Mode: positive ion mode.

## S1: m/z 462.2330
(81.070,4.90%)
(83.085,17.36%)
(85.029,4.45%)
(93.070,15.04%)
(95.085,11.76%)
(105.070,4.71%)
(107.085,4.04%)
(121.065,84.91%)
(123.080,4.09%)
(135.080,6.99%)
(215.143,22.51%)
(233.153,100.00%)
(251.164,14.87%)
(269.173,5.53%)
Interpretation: Ion C21H36NO10+, likely [M+NH4]+ of C21H32O10; structure open. Confidence 0.90. Observed at 5.4 min.
Assigned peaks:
- 251.164 = C15H23O3+
- 233.153 = C15H21O2+
- 215.143 = C15H19O+
- 135.080 = C9H11O+
- 123.080 = C8H11O+
- 121.065 = C8H9O+
- 107.085 = C8H11+
- 105.070 = C8H9+
- 95.085 = C7H11+
- 93.070 = C7H9+
- 85.029 = C4H5O2+
- 83.085 = C6H11+
- 81.070 = C6H9+

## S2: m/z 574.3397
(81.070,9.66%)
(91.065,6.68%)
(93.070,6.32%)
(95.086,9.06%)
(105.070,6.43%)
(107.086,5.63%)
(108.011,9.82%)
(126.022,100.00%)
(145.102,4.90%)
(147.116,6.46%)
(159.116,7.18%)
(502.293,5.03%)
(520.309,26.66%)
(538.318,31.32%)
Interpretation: Ion C29H52NO8S+, likely [M+H]+ of C29H51NO8S; structure open. Likely class: Steroids and steroid derivatives. Confidence 0.94. Observed at 5.4 min.
Assigned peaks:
- 538.318 = C29H48NO6S+ (2 H2O lost)
- 520.309 = C29H46NO5S+ (3 H2O lost)
- 159.116 = C12H15+
- 147.116 = C11H15+
- 145.102 = C11H13+
- 126.022 = C2H8NO3S+
- 108.011 = C2H6NO2S+
- 107.086 = C8H11+
- 105.070 = C8H9+
- 95.086 = C7H11+
- 93.070 = C7H9+
- 81.070 = C6H9+

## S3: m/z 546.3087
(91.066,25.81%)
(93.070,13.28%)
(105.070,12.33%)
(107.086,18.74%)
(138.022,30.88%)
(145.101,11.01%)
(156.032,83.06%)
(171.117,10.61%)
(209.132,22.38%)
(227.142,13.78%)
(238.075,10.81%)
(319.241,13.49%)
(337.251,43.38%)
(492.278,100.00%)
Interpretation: Ion C27H48NO8S+, likely [M+H]+ of C27H47NO8S; structure open. Likely class: Steroids and steroid derivatives. Confidence 0.95. Observed at 5.5 min.
Assigned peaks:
- 492.278 = C27H42NO5S+ (3 H2O lost)
- 337.251 = C24H33O+
- 319.241 = C24H31+
- 238.075 = C8H16NO5S+
- 227.142 = C16H19O+
- 209.132 = C16H17+
- 171.117 = C13H15+
- 156.032 = C3H10NO4S+
- 145.101 = C11H13+
- 138.022 = C3H8NO3S+
- 107.086 = C8H11+
- 105.070 = C8H9+
- 93.070 = C7H9+
Possible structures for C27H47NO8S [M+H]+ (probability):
- CC(CCC(=O)NC(CO)CS(=O)(=O)O)C1CCC2C3C(O)CC4CC(O)CCC4(C)C3CC(O)C12C (45%)
- CC(CCC(=O)NCC(O)CS(=O)(=O)O)C1CCC2C3C(O)CC4CC(O)CCC4(C)C3CC(O)C12C (in silico) (7%)
- none of these (48%)

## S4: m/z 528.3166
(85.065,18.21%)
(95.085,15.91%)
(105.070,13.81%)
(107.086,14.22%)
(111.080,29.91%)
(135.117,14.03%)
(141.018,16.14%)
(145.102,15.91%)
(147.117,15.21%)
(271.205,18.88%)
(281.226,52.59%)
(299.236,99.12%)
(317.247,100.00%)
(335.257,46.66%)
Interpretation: Ion C27H46NO9+, likely [M+NH4]+ of C27H42O9; structure open. Confidence 0.98. Observed at 5.5 min.
Assigned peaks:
- 335.257 = C21H35O3+ (C6H11NO6 lost)
- 317.247 = C21H33O2+
- 299.236 = C21H31O+
- 281.226 = C21H29+
- 271.205 = C19H27O+
- 147.117 = C11H15+
- 145.102 = C11H13+
- 141.018 = C6H5O4+
- 135.117 = C10H15+
- 111.080 = C7H11O+
- 107.086 = C8H11+
- 105.070 = C8H9+
- 95.085 = C7H11+
- 85.065 = C5H9O+

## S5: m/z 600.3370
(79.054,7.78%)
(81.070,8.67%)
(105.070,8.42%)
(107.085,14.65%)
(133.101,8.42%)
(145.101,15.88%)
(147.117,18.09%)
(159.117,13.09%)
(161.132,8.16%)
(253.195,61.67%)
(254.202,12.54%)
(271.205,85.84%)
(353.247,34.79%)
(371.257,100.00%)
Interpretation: Ion C30H50NO11+, likely [M+NH4]+ of C30H46O11; structure open. Likely class: Steroids and steroid derivatives. Confidence 0.98. Observed at 5.5 min.
Assigned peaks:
- 371.257 = C24H35O3+
- 271.205 = C19H27O+
- 254.202 = C19H26+•
- 253.195 = C19H25+
- 161.132 = C12H17+
- 159.117 = C12H15+
- 147.117 = C11H15+
- 145.101 = C11H13+
- 133.101 = C10H13+
- 107.085 = C8H11+
- 105.070 = C8H9+
- 81.070 = C6H9+
- 79.054 = C6H7+

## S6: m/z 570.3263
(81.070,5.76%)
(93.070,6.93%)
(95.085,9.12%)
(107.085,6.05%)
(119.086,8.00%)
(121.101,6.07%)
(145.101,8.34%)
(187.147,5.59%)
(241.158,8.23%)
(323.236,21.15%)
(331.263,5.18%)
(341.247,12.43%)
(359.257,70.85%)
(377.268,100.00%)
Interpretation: Ion C29H48NO10+, likely [M+NH4]+ of C29H44O10; structure open. Confidence 0.96. Observed at 5.6 min.
Assigned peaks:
- 377.268 = C23H37O4+ (C6H11NO6 lost)
- 359.257 = C23H35O3+
- 341.247 = C23H33O2+
- 331.263 = C22H35O2+
- 241.158 = C17H21O+
- 187.147 = C14H19+
- 145.101 = C11H13+
- 121.101 = C9H13+
- 119.086 = C9H11+
- 107.085 = C8H11+
- 95.085 = C7H11+
- 93.070 = C7H9+
- 81.070 = C6H9+

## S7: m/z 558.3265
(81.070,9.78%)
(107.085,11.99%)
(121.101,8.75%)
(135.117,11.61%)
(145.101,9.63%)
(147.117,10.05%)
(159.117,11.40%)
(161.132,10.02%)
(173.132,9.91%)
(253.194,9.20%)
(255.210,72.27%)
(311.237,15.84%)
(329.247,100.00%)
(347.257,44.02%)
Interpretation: Ion C28H48NO10+, likely [M+NH4]+ of C28H44O10; structure open. Confidence 0.98. Observed at 5.8 min.
Assigned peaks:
- 347.257 = C22H35O3+
- 329.247 = C22H33O2+
- 255.210 = C19H27+
- 253.194 = C19H25+
- 173.132 = C13H17+
- 161.132 = C12H17+
- 159.117 = C12H15+
- 147.117 = C11H15+
- 145.101 = C11H13+
- 135.117 = C10H15+
- 121.101 = C9H13+
- 107.085 = C8H11+
- 81.070 = C6H9+

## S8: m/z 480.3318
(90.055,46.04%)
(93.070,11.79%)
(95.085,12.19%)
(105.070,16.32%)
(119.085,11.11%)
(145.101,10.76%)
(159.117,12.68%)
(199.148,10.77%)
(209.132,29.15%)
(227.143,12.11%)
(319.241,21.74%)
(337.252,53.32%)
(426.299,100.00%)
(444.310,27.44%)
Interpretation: The ion is C27H46NO6+. Likely class: Steroids and steroid derivatives. Confidence 1.00. Observed at 5.8 min.
Assigned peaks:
- 444.310 = C27H42NO4+ (2 H2O lost)
- 426.299 = C27H40NO3+ (3 H2O lost)
- 337.252 = C24H33O+ (C3H13NO5 lost)
- 319.241 = C24H31+ (C3H15NO6 lost)
- 227.143 = C16H19O+
- 209.132 = C16H17+
- 199.148 = C15H19+
- 159.117 = C12H15+
- 145.101 = C11H13+
- 119.085 = C9H11+
- 105.070 = C8H9+
- 95.085 = C7H11+
- 93.070 = C7H9+
- 90.055 = C3H8NO2+

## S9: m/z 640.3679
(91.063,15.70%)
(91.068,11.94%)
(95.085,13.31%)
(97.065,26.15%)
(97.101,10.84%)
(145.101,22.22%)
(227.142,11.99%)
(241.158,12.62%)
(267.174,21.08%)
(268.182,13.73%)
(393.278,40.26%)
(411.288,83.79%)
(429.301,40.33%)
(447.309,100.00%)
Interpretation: The ion is C33H54NO11+. Likely class: Steroids and steroid derivatives. Confidence 1.00. Observed at 5.9 min.
Assigned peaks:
- 447.309 = C27H43O5+ (C6H11NO6 lost)
- 429.301 = C30H39NO+•
- 411.288 = C27H39O3+
- 268.182 = C19H24O+•
- 267.174 = C19H23O+
- 241.158 = C17H21O+
- 227.142 = C16H19O+
- 145.101 = C11H13+
- 97.101 = C7H13+
- 97.065 = C6H9O+
- 95.085 = C7H11+

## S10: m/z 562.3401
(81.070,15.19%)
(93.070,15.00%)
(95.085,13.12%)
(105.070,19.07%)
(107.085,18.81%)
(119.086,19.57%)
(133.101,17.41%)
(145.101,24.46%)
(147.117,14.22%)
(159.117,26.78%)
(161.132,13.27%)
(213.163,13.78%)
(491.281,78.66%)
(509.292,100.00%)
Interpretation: Ion C28H52NO8S+, likely [M+NH4]+ of C28H48O8S; structure open. Likely class: Steroids and steroid derivatives. Confidence 0.93. Observed at 6.0 min.
Assigned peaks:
- 509.292 = C28H45O6S+ (2 H2O + NH3 lost)
- 491.281 = C28H43O5S+ (H9NO3 lost)
- 213.163 = C16H21+
- 161.132 = C12H17+
- 159.117 = C12H15+
- 147.117 = C11H15+
- 145.101 = C11H13+
- 133.101 = C10H13+
- 119.086 = C9H11+
- 107.085 = C8H11+
- 105.070 = C8H9+
- 95.085 = C7H11+
- 93.070 = C7H9+
- 81.070 = C6H9+

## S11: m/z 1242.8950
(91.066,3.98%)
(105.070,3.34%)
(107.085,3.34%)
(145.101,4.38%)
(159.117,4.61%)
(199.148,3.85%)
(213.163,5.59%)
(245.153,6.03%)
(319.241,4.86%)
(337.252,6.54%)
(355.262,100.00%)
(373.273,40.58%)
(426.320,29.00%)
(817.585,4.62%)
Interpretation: Not annotated. Observed at 6.2 min.

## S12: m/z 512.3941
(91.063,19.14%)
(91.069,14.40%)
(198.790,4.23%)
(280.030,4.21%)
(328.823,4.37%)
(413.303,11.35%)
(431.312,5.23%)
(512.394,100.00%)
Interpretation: Not annotated. Observed at 6.2 min.

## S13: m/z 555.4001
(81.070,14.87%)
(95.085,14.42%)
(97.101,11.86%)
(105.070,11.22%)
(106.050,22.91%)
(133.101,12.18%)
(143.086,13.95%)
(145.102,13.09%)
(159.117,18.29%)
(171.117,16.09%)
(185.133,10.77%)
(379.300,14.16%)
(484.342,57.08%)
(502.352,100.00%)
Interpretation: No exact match. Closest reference: trihydroxycholestanoic acid, CC(CCCC(C)C1CCC2C3C(O)CC4CC(O)CCC4(C)C3CC(O)C12C)C(=O)O ([M+NH4]+ 468.3684), shifted by +87.0320 (+C3H5NO2). 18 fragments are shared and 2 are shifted. Ion C30H55N2O7+, neutral C30H51NO7. The formula is firmer than the structure. Observed at 6.3 min.
Assigned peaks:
- 502.352 = C30H48NO5+ (2 H2O + NH3 lost)
- 484.342 = C30H46NO4+ (H9NO3 lost)
- 379.300 = C27H39O+ (C3H16N2O6 lost)
- 185.133 = C14H17+
- 171.117 = C13H15+
- 159.117 = C12H15+
- 145.102 = C11H13+
- 133.101 = C10H13+
- 105.070 = C8H9+
- 97.101 = C7H13+
- 95.085 = C7H11+
- 81.070 = C6H9+

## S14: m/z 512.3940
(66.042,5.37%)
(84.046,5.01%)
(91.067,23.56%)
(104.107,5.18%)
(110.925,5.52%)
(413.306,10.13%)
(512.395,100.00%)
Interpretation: No annotation. Observed at 6.4 min.

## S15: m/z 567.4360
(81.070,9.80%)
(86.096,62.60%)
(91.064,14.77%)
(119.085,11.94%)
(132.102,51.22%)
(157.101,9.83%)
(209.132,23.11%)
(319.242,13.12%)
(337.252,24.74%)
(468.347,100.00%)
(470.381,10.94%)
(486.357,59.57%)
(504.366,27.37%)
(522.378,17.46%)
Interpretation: Ion C32H59N2O6+, likely [M+NH4]+ of C32H55NO6; structure open. Likely class: Steroids and steroid derivatives. Confidence 0.98. Observed at 6.4 min.
Assigned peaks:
- 522.378 = C30H52NO6+ (C2H7N lost)
- 504.366 = C30H50NO5+ (C2H9NO lost)
- 486.357 = C30H48NO4+ (C2H11NO2 lost)
- 468.347 = C30H46NO3+ (C2H13NO3 lost)
- 209.132 = C16H17+
- 157.101 = C12H13+
- 132.102 = C6H14NO2+
- 119.085 = C9H11+
- 86.096 = C5H12N+
- 81.070 = C6H9+

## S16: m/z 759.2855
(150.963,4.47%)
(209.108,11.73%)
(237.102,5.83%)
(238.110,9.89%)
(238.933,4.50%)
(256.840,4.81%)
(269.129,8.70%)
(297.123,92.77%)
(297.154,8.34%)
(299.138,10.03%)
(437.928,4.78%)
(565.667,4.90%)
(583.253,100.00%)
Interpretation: Unassigned. Observed at 6.4 min.

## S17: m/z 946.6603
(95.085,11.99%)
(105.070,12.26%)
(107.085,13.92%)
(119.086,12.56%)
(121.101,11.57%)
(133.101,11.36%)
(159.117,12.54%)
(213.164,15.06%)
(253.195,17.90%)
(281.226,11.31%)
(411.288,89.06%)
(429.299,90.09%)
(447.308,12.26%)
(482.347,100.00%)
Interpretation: Ion C54H92NO12+, likely [2M+NH4]+ of C27H44O6; structure open. This ion alone may not settle the call. Confidence 0.91. Observed at 6.5 min.
Assigned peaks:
- 482.347 = C27H48NO6+
- 429.299 = C27H41O4+
- 411.288 = C27H39O3+
- 281.226 = C21H29+
- 253.195 = C19H25+
- 213.164 = C16H21+
- 159.117 = C12H15+
- 133.101 = C10H13+
- 121.101 = C9H13+
- 119.086 = C9H11+
- 107.085 = C8H11+
- 105.070 = C8H9+
- 95.085 = C7H11+

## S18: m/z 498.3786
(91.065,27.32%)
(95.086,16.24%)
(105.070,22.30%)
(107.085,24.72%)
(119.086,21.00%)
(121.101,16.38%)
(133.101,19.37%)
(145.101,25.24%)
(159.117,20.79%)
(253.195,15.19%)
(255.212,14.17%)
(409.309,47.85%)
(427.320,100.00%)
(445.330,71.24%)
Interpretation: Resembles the [M+NH4]+ spectrum of trihydroxycholestanoic acid (CC(CCCC(C)C1CCC2C3C(O)CC4CC(O)CCC4(C)C3CC(O)C12C)C(=O)O, m/z 468.3684); the precursor differs by +CH2O. 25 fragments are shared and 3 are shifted. So [M+NH4]+ of C28H48O6. The scaffold is a hypothesis. Observed at 6.5 min.
Assigned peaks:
- 445.330 = C28H45O4+ (2 H2O + NH3 lost)
- 427.320 = C28H43O3+ (H9NO3 lost)
- 409.309 = C28H41O2+ (H11NO4 lost)
- 253.195 = C19H25+
- 159.117 = C12H15+
- 145.101 = C11H13+
- 133.101 = C10H13+
- 121.101 = C9H13+
- 119.086 = C9H11+
- 107.085 = C8H11+
- 105.070 = C8H9+
- 95.086 = C7H11+

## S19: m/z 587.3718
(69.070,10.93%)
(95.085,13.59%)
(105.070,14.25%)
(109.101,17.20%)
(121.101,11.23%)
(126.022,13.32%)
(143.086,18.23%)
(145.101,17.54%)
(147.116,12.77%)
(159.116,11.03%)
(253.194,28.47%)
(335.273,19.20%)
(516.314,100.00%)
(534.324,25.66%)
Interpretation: Ion C30H55N2O7S+, likely [M+NH4]+ of C30H51NO7S; structure open. Likely class: Steroids and steroid derivatives. Confidence 0.95. Observed at 6.6 min.
Assigned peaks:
- 534.324 = C30H48NO5S+ (2 H2O + NH3 lost)
- 516.314 = C30H46NO4S+ (H9NO3 lost)
- 335.273 = C17H39N2O2S+
- 253.194 = C19H25+
- 159.116 = C12H15+
- 147.116 = C11H15+
- 145.101 = C11H13+
- 143.086 = C11H11+
- 126.022 = C2H8NO3S+
- 121.101 = C9H13+
- 109.101 = C8H13+
- 105.070 = C8H9+
- 95.085 = C7H11+
- 69.070 = C5H9+

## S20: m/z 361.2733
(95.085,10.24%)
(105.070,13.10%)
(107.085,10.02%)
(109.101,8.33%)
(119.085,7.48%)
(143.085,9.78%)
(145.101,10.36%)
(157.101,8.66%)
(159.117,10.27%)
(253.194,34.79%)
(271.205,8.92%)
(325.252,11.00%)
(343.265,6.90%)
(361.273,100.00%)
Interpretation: Level 3: related to the [M+H]+ ion of Dihydrotestosterone, CC12CCC3C(CCC4CC(=O)CCC43C)C1CCC2O, with +C4H6O (+70.0419 Da). (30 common, 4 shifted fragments) So [M+H]+ of C23H36O3. The scaffold is a hypothesis. Observed at 6.7 min.
Assigned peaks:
- 361.273 = precursor
- 325.252 = C23H33O+ (2 H2O lost)
- 271.205 = C19H27O+ (C4H10O2 lost)
- 159.117 = C12H15+
- 157.101 = C12H13+
- 145.101 = C11H13+
- 143.085 = C11H11+
- 119.085 = C9H11+
- 109.101 = C8H13+
- 107.085 = C8H11+
- 105.070 = C8H9+
- 95.085 = C7H11+

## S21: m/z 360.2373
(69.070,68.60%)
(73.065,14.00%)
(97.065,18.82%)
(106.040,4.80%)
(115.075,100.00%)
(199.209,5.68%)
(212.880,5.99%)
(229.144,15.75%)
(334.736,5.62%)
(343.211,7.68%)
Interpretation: Best ion formula, uncertain: C18H34NO6+. Confidence 0.67. Observed at 6.9 min.
Assigned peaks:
- 343.211 = C18H31O6+ (NH3 lost)
- 229.144 = C12H21O4+ (C6H13NO2 lost)
- 115.075 = C6H11O2+
- 97.065 = C6H9O+
- 73.065 = C4H9O+
- 69.070 = C5H9+

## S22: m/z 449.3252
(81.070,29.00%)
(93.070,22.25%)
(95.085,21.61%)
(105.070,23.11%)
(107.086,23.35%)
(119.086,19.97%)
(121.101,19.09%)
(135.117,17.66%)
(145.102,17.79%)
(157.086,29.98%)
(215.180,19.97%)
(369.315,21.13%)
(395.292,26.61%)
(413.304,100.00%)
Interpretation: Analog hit: Glycoursodeoxycholic acid | CC(CCC(=O)NCC(=O)O)C1CCC2C3C(O)CC4CC(O)CCC4(C)C3CCC12C | [M+H]+ | delta -0.9952 | +CH -N. 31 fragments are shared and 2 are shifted. Formula C27H44O5, [M+H]+. The scaffold is a hypothesis. Observed at 7.1 min.
Assigned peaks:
- 413.304 = C27H41O3+ (2 H2O lost)
- 215.180 = C16H23+
- 157.086 = C8H13O3+
- 145.102 = C11H13+
- 135.117 = C10H15+
- 121.101 = C9H13+
- 119.086 = C9H11+
- 107.086 = C8H11+
- 105.070 = C8H9+
- 95.085 = C7H11+
- 93.070 = C7H9+
- 81.070 = C6H9+

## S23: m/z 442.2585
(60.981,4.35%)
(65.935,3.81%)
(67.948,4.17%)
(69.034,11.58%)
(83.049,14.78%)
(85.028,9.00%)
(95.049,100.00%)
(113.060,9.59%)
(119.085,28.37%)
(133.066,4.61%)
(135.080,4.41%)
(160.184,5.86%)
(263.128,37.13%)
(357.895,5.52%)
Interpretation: Best ion formula, uncertain: C26H36NO5+. This ion alone may not settle the call. Confidence 0.56. Observed at 7.7 min.
Assigned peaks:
- 263.128 = C15H19O4+ (C11H17NO lost)
- 135.080 = C9H11O+
- 119.085 = C9H11+
- 113.060 = C6H9O2+
- 95.049 = C6H7O+
- 85.028 = C4H5O2+
- 83.049 = C5H7O+
- 69.034 = C4H5O+

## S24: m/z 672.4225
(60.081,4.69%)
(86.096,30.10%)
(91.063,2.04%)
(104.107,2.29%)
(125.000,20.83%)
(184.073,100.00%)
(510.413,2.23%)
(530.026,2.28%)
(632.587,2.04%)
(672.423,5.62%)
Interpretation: The ion is C35H63NO9P+. Likely class: Glycerophospholipids. Confidence 0.96. Observed at 7.8 min.
Assigned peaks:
- 672.423 = precursor
- 184.073 = C5H15NO4P+
- 125.000 = C2H6O4P+
- 86.096 = C5H12N+
- 60.081 = C3H10N+

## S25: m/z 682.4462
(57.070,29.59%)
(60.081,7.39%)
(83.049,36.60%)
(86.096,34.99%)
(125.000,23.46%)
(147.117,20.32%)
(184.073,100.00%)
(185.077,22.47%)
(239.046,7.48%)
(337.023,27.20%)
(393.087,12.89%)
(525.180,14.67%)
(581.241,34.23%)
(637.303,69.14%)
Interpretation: Level 4: C37H65NO8P+. Observed at 8.6 min.
Assigned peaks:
- 239.046 = C11H12O4P+
- 184.073 = C5H15NO4P+
- 147.117 = C11H15+
- 125.000 = C2H6O4P+
- 86.096 = C5H12N+
- 83.049 = C5H7O+
- 60.081 = C3H10N+
- 57.070 = C4H9+

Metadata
Species: Mus musculus
Mass spectrometer: Q Exactive
Preparation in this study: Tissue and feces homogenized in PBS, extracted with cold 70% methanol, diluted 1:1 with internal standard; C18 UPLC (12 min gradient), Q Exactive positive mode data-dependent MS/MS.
Material: gallbladder
Extract: 70% methanol
Genotype: Baat knockout
Data set: BAAT knockout mouse metabolome
Repository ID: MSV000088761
